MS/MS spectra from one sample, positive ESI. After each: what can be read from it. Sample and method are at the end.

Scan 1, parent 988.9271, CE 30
109.1011/243 C8H13+
123.1166/134 C9H15+
135.1170/120 C10H15+
137.1325/125 C10H17+
575.5030/436 C37H67O4+
603.5381/223
631.5661/326 C41H75O4+
675.6278/999 C44H83O4+
703.6600/911 C46H87O4+
704.6718/117
ID: Lipid: TG 60:2 (C63H118O6, [M+NH4]+). Sum composition; the individual chains are not resolved. tR 21.9 min.

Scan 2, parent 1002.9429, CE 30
109.1009/128 C8H13+
121.1014/124 C9H13+
135.1174/166 C10H15+
575.5031/383 C37H67O4+
589.5184/168 C38H69O4+
617.5499/121 C40H73O4+
689.6407/311
703.6587/240 C46H87O4+
717.6763/999 C47H89O4+
718.6818/125
ID: [M+NH4]+ of TG 61:2, C64H120O6 (rule-based lipid annotation). tR 22.0 min.

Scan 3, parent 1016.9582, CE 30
589.5120/333
603.5341/499 C39H71O4+
703.6614/696
731.6915/999 C48H91O4+
836.2354/229
ID: Lipid: TG 62:2 (C65H122O6, [M+NH4]+). tR 22.0 min.

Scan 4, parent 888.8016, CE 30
108.0693/284
301.7914/218
315.3196/256
575.5020/520 C37H67O4+
583.9399/256
603.5366/999
ID: Lipid: TG 53:3 (C56H102O6, [M+NH4]+). Only the total of carbons and double bonds is known. tR 22.1 min.

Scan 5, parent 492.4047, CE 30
60.0810/23
102.1275/999 C6H16N+
103.1313/25
ID: Best ion formula, uncertain: C30H54NO4+. Estimated probability 0.65. tR 22.5 min.

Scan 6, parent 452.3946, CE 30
89.0595/999
133.0863/538
239.1483/958 C10H23O6+
277.7420/359
361.9910/338
379.0958/443
ID: Likely formula C24H50O6 ([M+NH4]+, ion C24H54NO6+). Class: Organooxygen compounds. Estimated probability 0.93. tR 23.9 min.
Structure candidates for C24H50O6 [M+NH4]+, most likely first: CCCCCCCCCCCCCCOCCOCCOCCOCCOCCO: 0.30; CCCCCCCCCCCCC(C)OCCOCCOCCOCCOCCO (in silico): 0.06; CCCCCCCCCCCC(CC)OCCOCCOCCOCCOCCO (in silico): 0.03; not listed: 0.61

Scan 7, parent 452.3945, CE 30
89.0598/999
104.0586/455
133.0861/973
181.1729/460
239.1489/936 C10H23O6+
359.3096/409
432.3033/413
ID: Likely formula C24H50O6 ([M+NH4]+, ion C24H54NO6+). Class: Organooxygen compounds. Estimated probability 0.92. tR 25.8 min.
Structure candidates for C24H50O6 [M+NH4]+, most likely first: CCCCCCCCCCCCCCOCCOCCOCCOCCOCCO: 0.30; CCCCCCCCCCCCC(C)OCCOCCOCCOCCOCCO (in silico): 0.06; CCCCCCCCCCCC(CC)OCCOCCOCCOCCOCCO (in silico): 0.03; not listed: 0.61

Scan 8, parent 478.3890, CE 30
88.1120/999 C5H14N+
ID: The ion is C29H52NO4+. Estimated probability 0.97. tR 26.3 min.

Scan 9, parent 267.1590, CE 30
53.0649/733
64.9484/787
123.0809/962 C8H11O+ (loss of C7H12O3)
169.0857/999 C9H13O3+ (loss of C6H10O)
209.1165/841 C12H17O3+ (loss of C3H6O)
253.9038/699
ID: The ion is C15H23O4+. Estimated probability 0.94. tR 27.0 min.

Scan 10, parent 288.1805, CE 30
88.0757/515 C4H10NO+
99.0445/292 C5H7O2+ (loss of C9H19NO3)
106.0863/999 C4H12NO2+ (loss of C10H14O3)
113.0590/380 C6H9O2+ (loss of C8H17NO3)
ID: The ion is C14H26NO5+. Estimated probability 0.97. tR 27.5 min.

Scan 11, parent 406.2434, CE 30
88.1119/999
97.0646/512 C6H9O+
99.0438/386 C5H7O2+
101.0596/292 C5H9O2+
102.1275/257
109.0645/242 C7H9O+
113.0594/342 C6H9O2+
115.0750/344 C6H11O2+
123.0803/425 C8H11O+
169.0858/356 C9H13O3+
ID: Best ion formula, uncertain: C19H36NO8+. Estimated probability 0.76. tR 27.5 min.

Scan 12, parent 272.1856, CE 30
111.0437/719 C6H7O2+ (loss of C8H19NO2)
165.1119/363 C7H17O4+ (loss of C7H9N)
167.1071/999 C10H15O2+ (loss of C4H11NO2)
209.1166/422 C12H17O3+ (loss of C2H9NO)
239.1859/348
ID: The ion is C14H26NO4+. Estimated probability 0.93. tR 27.8 min.

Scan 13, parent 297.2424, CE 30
109.1013/855 C8H13+ (loss of C10H20O3)
260.1695/751
276.9403/791
279.2316/999 C18H31O2+ (loss of H2O)
ID: The ion is C18H33O3+. Estimated probability 0.90. tR 27.9 min.

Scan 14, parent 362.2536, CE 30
72.1013/322
88.1121/493 C5H14N+
95.0866/352
97.0648/999 C6H9O+
99.0439/919 C5H7O2+
101.0595/618 C5H9O2+
104.9929/436
113.0595/529 C6H9O2+
115.0752/443 C6H11O2+
123.0809/452 C8H11O+
ID: The ion is C18H36NO6+. Estimated probability 0.92. tR 28.8 min.

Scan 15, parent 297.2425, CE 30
69.9138/830
97.0647/999 C6H9O+
111.0446/735 C6H7O2+ (loss of C12H26O)
ID: The ion is C18H33O3+. Estimated probability 0.90. tR 28.8 min.

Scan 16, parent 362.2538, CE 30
97.0648/641 C6H9O+
99.0440/999 C5H7O2+
101.0597/371 C5H9O2+
109.8891/410
113.0595/750 C6H9O2+
318.8056/337
ID: The ion is C18H36NO6+. Estimated probability 0.93. tR 29.3 min.

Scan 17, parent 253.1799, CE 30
60.9865/842
115.0755/999 C6H11O2+ (loss of C9H14O)
125.0592/995 C7H9O2+ (loss of C8H16O)
221.9923/815
ID: The ion is C15H25O3+. Estimated probability 0.94. tR 29.4 min.

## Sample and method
Source: Caenorhabditis elegans
Instrument: Thermo Orbitrap ID-X Tribrid
Study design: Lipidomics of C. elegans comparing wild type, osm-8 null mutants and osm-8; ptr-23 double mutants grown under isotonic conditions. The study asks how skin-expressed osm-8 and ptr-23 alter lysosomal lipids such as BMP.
Run details: time: day 1 adult; genotype: osm-8(dr170) mutant; method: positive mode lipidomics, C18; material: whole worms (day 1 adults); medium: NGM plates with OP50, 51 mM NaCl
Data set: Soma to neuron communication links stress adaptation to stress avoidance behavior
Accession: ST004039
